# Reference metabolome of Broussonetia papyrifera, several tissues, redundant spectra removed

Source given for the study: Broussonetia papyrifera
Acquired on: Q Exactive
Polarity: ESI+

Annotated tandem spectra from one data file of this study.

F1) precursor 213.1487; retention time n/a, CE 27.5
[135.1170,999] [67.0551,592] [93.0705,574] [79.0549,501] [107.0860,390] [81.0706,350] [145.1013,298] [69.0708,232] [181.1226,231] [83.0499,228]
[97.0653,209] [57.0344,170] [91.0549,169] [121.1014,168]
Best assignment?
Composition C12H21O3+; not identified further. (p = 1.00).
Possible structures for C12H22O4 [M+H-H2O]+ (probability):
- Dodecanedioic acid, O=C(O)CCCCCCCCCCC(=O)O, p=13%
- other, p=87%

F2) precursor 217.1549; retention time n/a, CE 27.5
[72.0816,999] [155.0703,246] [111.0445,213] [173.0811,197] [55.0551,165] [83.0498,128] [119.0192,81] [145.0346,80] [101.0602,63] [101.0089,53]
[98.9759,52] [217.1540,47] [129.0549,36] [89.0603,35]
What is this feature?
C10H21N2O3+; most likely C10H20N2O3 as [M+H]+. No structure assigned. Likely class: Carboxylic acids and derivatives. (p = 0.95)

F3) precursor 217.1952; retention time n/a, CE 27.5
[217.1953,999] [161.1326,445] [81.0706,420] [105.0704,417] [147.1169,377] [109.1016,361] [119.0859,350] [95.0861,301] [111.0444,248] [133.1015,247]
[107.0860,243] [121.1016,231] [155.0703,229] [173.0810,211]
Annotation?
Composition C16H25+; not identified further. (p = 1.00)

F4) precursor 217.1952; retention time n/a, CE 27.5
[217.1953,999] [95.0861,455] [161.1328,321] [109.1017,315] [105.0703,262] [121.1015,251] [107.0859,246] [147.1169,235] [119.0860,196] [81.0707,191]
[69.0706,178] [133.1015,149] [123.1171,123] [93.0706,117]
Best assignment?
Composition C16H25+; not identified further. (p = 1.00)

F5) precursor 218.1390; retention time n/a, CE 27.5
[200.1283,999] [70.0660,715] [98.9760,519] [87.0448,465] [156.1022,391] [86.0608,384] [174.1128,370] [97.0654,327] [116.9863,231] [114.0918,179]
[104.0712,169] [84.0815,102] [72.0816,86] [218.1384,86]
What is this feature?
Composition C10H20NO4+; not identified further. (p = 0.99)

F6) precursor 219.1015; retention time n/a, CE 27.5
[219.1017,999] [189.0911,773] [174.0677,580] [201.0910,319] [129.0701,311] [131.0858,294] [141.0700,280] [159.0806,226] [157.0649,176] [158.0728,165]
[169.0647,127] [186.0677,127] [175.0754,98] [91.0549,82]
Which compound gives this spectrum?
Composition C13H15O3+; not identified further. (p = 1.00)

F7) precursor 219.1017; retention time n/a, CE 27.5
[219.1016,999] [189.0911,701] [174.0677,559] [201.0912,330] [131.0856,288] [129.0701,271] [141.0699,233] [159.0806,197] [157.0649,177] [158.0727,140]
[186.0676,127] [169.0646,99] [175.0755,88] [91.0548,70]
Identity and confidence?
Composition C13H15O3+; not identified further. (p = 1.00)

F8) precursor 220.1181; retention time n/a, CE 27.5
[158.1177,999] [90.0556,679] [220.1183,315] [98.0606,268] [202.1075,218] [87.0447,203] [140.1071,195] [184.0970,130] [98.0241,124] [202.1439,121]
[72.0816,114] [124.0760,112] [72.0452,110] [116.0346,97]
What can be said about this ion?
C9H18NO5+; most likely C9H17NO5 as [M+H]+. No structure assigned. (p = 1.00).
Possible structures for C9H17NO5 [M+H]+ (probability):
- pantothenic acid, CC(C)(CO)C(O)C(=O)NCCC(=O)O, p=26%
- other, p=74%

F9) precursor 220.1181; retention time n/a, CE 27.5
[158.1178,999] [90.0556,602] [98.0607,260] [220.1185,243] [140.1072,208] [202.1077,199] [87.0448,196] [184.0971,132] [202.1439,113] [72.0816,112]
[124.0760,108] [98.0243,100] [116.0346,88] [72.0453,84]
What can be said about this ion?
C9H18NO5+; most likely C9H17NO5 as [M+H]+. No structure assigned. (p = 1.00).
Possible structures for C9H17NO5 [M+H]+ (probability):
- pantothenic acid, CC(C)(CO)C(O)C(=O)NCCC(=O)O, p=26%
- other, p=74%

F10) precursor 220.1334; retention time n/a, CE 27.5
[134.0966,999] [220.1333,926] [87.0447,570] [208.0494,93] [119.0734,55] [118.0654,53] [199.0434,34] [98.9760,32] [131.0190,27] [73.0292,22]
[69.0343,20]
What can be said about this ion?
Composition C13H18NO2+; not identified further. (p = 0.97)

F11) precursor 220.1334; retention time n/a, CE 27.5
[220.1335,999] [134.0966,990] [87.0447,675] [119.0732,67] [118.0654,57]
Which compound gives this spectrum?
Composition C13H18NO2+; not identified further. (p = 0.97)

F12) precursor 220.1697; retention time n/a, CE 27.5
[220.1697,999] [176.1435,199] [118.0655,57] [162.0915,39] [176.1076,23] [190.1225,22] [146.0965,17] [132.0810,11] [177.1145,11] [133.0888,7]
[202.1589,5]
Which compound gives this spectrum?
C14H22NO+; most likely C14H21NO as [M+H]+. No structure assigned. (p = 0.98).
Possible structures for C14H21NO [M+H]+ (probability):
- 4-(4-butylphenyl)morpholine, CCCCc1ccc(N2CCOCC2)cc1, p=14%
- 4-[4-(2-methylpropyl)phenyl]morpholine, CC(C)Cc1ccc(N2CCOCC2)cc1, p=5%
- 4-[3-(2-methylpropyl)phenyl]morpholine, CC(C)Cc1cccc(N2CCOCC2)c1, p=4%
- other, p=77%

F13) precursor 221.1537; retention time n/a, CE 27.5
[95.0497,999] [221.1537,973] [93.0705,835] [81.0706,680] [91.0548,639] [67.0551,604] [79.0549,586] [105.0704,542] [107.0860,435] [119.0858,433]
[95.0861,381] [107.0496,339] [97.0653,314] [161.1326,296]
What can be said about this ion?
Composition C14H21O2+; not identified further. (p = 1.00)

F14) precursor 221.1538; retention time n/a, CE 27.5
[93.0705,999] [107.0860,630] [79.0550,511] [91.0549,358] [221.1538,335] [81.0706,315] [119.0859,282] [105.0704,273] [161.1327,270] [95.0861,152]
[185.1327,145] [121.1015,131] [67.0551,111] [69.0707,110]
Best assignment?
Composition C14H21O2+; not identified further. (p = 1.00)

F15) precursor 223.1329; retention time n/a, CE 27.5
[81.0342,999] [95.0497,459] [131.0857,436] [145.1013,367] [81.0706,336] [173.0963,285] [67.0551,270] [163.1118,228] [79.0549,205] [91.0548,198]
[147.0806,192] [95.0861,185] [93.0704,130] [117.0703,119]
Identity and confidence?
Composition C13H19O3+; not identified further. (p = 0.99)

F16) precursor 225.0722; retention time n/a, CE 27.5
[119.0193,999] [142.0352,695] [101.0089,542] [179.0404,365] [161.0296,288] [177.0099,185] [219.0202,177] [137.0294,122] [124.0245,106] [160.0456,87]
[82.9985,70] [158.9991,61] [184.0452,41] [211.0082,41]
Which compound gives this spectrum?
No confident match or formula.

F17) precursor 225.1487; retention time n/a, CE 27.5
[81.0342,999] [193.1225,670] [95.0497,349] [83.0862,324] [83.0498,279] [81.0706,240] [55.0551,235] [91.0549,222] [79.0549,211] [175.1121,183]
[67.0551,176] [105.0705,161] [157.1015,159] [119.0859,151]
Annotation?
C13H21O3+; most likely C13H20O3 as [M+H]+. No structure assigned. (p = 0.97).
Possible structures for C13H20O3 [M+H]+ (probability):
- methyl 8-(furan-2-yl)octanoate, COC(=O)CCCCCCCc1ccco1, p=35%
- other, p=65%

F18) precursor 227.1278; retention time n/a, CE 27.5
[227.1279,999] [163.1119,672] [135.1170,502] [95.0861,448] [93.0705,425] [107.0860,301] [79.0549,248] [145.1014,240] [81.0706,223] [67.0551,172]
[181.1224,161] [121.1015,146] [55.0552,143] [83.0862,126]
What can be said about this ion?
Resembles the [M+H]+ spectrum of Dihydroactinidiolide (CC1(C)CCCC2(C)OC(=O)C=C12, m/z 181.1223); the precursor differs by +CH2O2. Formula C12H18O4, [M+H]+. The formula is firmer than the structure.

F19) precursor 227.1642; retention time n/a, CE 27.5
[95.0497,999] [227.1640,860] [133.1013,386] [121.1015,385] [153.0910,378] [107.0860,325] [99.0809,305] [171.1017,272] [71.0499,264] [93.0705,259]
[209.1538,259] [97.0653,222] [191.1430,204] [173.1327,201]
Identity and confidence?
C13H23O3+; most likely C13H22O3 as [M+H]+. No structure assigned. (p = 0.93)

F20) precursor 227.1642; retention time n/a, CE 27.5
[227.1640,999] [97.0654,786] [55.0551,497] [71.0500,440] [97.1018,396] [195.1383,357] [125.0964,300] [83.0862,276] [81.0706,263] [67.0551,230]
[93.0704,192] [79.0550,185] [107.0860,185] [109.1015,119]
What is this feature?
Composition C13H23O3+; not identified further. (p = 1.00)

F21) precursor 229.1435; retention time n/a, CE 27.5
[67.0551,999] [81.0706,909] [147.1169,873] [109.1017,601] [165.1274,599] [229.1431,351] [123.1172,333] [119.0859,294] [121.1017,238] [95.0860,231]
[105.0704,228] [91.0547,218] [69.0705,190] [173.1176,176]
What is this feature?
C12H20O4, seen as [M+H]+: FA 12:2;O2.

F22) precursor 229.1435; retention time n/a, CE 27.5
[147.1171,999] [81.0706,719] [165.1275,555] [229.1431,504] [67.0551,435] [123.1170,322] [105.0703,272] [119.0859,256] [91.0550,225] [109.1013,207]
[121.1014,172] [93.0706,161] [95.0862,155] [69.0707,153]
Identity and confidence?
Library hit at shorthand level: FA 12:2;O2 | C12H20O4 | [M+H]+.

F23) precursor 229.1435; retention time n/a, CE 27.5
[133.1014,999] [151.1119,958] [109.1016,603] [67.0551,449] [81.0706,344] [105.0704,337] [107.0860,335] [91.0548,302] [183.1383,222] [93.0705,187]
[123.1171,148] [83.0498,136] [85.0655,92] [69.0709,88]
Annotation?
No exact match. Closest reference: 10-Methoxy-10-oxodecanoic acid, COC(=O)CCCCCCCCC(=O)O ([M+H]+ 217.1434), shifted by +12.0000 (+C). Ion C12H21O4+, neutral C12H20O4. Treat the relationship as a lead only.

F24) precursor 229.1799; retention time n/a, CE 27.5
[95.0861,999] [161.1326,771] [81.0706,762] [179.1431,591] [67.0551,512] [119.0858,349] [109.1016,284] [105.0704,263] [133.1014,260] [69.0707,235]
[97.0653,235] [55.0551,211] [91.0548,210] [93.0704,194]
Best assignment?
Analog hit: FA 18:2;O | [M+H]+ | delta -68.0626 | -C5H8. That gives C13H24O3 ([M+H]+). Treat the relationship as a lead only.

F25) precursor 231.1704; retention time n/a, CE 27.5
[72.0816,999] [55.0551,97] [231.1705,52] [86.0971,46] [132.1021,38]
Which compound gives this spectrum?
C11H23N2O3+; most likely C11H22N2O3 as [M+H]+. No structure assigned. (p = 1.00).
Possible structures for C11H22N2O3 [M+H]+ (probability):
- Valylleucine, CC(C)CC(NC(=O)C(N)C(C)C)C(=O)O, p=8%
- ValylIsoleucine, CCC(C)C(NC(=O)C(N)C(C)C)C(=O)O, p=5%
- other, p=87%

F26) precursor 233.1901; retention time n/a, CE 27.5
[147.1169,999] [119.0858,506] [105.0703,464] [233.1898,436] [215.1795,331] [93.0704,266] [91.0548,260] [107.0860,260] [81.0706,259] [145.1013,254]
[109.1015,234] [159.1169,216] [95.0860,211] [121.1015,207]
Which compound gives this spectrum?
Composition C16H25O+; not identified further. (p = 1.00)

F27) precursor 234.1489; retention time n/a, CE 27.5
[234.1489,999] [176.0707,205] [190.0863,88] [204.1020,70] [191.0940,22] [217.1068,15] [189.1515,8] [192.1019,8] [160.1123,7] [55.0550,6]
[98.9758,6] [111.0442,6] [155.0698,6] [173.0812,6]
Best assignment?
Composition C14H20NO2+; not identified further. (p = 0.99)

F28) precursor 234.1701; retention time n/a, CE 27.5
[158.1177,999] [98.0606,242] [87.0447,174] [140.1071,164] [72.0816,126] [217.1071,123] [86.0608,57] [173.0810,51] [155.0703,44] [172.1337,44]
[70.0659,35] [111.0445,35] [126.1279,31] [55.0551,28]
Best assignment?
Composition C11H24NO4+; not identified further. (p = 0.98)

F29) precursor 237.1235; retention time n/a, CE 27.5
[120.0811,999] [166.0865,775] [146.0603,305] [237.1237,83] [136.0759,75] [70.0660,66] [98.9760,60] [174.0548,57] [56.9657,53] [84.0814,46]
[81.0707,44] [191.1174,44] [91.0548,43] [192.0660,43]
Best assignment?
C12H17N2O3+; most likely C12H16N2O3 as [M+H]+. No structure assigned. (p = 0.94).
Possible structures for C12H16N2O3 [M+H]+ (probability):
- Ala-phe, CC(N)C(=O)NC(Cc1ccccc1)C(=O)O, p=29%
- other, p=71%

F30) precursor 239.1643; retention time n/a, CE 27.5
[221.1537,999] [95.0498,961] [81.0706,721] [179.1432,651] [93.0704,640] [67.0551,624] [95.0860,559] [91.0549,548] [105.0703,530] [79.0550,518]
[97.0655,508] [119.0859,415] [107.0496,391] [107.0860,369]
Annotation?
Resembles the [M+H-2H2O]+ spectrum of FA 18:2;O3 (m/z 293.2111); the precursor differs by -C4H6. Ion formula C14H23O3+. The formula is firmer than the structure.

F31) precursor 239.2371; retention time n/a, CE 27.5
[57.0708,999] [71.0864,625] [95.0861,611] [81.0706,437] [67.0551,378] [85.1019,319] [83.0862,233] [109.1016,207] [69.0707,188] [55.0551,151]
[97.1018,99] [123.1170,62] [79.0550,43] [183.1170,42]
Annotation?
Composition C16H31O+; not identified further. (p = 1.00)

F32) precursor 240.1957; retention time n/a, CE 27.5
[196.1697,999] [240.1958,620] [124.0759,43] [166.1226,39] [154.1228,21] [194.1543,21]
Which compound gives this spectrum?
Composition C14H26NO2+; not identified further. (p = 0.98)

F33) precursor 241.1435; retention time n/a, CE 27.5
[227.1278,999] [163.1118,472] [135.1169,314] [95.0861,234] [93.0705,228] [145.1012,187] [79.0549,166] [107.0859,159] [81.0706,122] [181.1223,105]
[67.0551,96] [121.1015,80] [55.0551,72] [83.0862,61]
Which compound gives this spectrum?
C13H21O4+; most likely C13H20O4 as [M+H]+. No structure assigned. (p = 0.99)
